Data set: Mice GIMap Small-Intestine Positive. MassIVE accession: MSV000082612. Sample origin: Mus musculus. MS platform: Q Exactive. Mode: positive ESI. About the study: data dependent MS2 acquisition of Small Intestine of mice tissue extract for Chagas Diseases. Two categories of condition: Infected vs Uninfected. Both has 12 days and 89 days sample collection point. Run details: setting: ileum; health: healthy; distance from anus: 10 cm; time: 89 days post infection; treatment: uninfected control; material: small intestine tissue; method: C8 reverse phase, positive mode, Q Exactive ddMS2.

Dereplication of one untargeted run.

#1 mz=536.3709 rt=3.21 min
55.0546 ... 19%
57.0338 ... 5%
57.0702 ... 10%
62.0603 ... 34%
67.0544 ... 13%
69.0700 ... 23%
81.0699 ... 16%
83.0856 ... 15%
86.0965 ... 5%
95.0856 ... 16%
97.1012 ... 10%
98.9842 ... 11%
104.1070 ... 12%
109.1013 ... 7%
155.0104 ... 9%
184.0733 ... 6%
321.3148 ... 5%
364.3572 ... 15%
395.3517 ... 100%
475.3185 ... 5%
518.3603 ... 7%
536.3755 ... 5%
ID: The ion is C27H55NO7P+.
Peak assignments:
536.3755 precursor
518.3603 C27H53NO6P+ loss of H2O
475.3185 C25H48O6P+ loss of C2H7NO
395.3517 C25H47O3+ loss of C2H8NO4P
364.3572 C24H46NO+ loss of C3H9O6P
321.3148 C22H41O+
184.0733 C5H15NO4P+
155.0104 C3H8O5P+
109.1013 C8H13+
104.1070 C5H14NO+
98.9842 H4O4P+
97.1012 C7H13+
95.0856 C7H11+
86.0965 C5H12N+
83.0856 C6H11+
81.0699 C6H9+
69.0700 C5H9+
67.0544 C5H7+
62.0603 C2H8NO+
57.0702 C4H9+
57.0338 C3H5O+
55.0546 C4H7+

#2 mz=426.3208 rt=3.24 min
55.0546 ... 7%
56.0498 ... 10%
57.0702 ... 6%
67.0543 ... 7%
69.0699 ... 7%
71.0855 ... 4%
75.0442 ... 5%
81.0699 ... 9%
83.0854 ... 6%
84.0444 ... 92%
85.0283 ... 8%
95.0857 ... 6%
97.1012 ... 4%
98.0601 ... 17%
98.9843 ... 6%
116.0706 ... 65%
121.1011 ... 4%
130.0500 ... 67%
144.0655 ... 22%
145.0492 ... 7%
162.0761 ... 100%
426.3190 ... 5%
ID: C24H44NO5+; most likely C24H43NO5 as [M+H]+. No structure assigned.
Peak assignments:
426.3190 precursor
162.0761 C6H12NO4+
145.0492 C6H9O4+
144.0655 C6H10NO3+
130.0500 C5H8NO3+
121.1011 C9H13+
116.0706 C5H10NO2+
98.0601 C5H8NO+
97.1012 C7H13+
95.0857 C7H11+
85.0283 C4H5O2+
84.0444 C4H6NO+
83.0854 C6H11+
81.0699 C6H9+
75.0442 C3H7O2+
71.0855 C5H11+
69.0699 C5H9+
67.0543 C5H7+
57.0702 C4H9+
56.0498 C3H6N+
55.0546 C4H7+
Structure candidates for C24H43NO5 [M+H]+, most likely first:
0.19 CCCCCCCCC=CCCCCCCCC(=O)NC(CCC(=O)OC)C(=O)O
0.81 other

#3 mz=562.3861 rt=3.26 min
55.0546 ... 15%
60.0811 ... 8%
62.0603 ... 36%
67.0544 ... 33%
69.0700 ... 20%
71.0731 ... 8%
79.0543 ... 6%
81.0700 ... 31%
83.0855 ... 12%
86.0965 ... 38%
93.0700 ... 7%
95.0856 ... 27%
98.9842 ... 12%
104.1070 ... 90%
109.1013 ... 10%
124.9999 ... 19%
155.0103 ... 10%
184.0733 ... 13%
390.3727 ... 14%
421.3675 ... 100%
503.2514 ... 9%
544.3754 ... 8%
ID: The ion is C29H57NO7P+.
Peak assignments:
544.3754 C29H55NO6P+ loss of H2O
421.3675 C27H49O3+ loss of C2H8NO4P
390.3727 C26H48NO+ loss of C3H9O6P
184.0733 C5H15NO4P+
155.0103 C3H8O5P+
124.9999 C2H6O4P+
109.1013 C8H13+
104.1070 C5H14NO+
98.9842 H4O4P+
95.0856 C7H11+
93.0700 C7H9+
86.0965 C5H12N+
83.0855 C6H11+
81.0700 C6H9+
79.0543 C6H7+
69.0700 C5H9+
67.0544 C5H7+
62.0603 C2H8NO+
60.0811 C3H10N+
55.0546 C4H7+

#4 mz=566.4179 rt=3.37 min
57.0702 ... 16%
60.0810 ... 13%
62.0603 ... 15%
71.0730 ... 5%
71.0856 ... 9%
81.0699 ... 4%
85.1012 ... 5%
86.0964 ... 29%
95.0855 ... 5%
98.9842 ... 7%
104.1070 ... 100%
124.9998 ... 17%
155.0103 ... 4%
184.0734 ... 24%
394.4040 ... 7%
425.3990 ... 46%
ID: The ion is C29H61NO7P+.
Peak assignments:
425.3990 C27H53O3+ loss of C2H8NO4P
394.4040 C26H52NO+ loss of C3H9O6P
184.0734 C5H15NO4P+
155.0103 C3H8O5P+
124.9998 C2H6O4P+
104.1070 C5H14NO+
98.9842 H4O4P+
95.0855 C7H11+
86.0964 C5H12N+
85.1012 C6H13+
71.0856 C5H11+
62.0603 C2H8NO+
60.0810 C3H10N+
57.0702 C4H9+

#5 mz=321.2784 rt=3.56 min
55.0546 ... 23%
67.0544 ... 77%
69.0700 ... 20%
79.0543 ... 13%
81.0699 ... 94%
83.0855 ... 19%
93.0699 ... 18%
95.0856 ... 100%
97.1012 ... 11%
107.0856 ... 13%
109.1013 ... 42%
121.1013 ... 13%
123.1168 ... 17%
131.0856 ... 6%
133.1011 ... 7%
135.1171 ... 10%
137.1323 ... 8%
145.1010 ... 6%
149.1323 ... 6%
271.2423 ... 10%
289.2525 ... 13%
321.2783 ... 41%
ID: The ion is C21H37O2+.
Peak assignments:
321.2783 precursor
289.2525 C20H33O+ loss of CH4O
271.2423 C20H31+ loss of CH6O2
149.1323 C11H17+ loss of C10H20O2
145.1010 C11H13+ loss of C10H24O2
137.1323 C10H17+ loss of C11H20O2
135.1171 C10H15+ loss of C11H22O2
133.1011 C10H13+ loss of C11H24O2
131.0856 C10H11+ loss of C11H26O2
123.1168 C9H15+ loss of C12H22O2
121.1013 C9H13+
109.1013 C8H13+
107.0856 C8H11+
97.1012 C7H13+
95.0856 C7H11+
93.0699 C7H9+
83.0855 C6H11+
81.0699 C6H9+
79.0543 C6H7+
69.0700 C5H9+
67.0544 C5H7+
55.0546 C4H7+
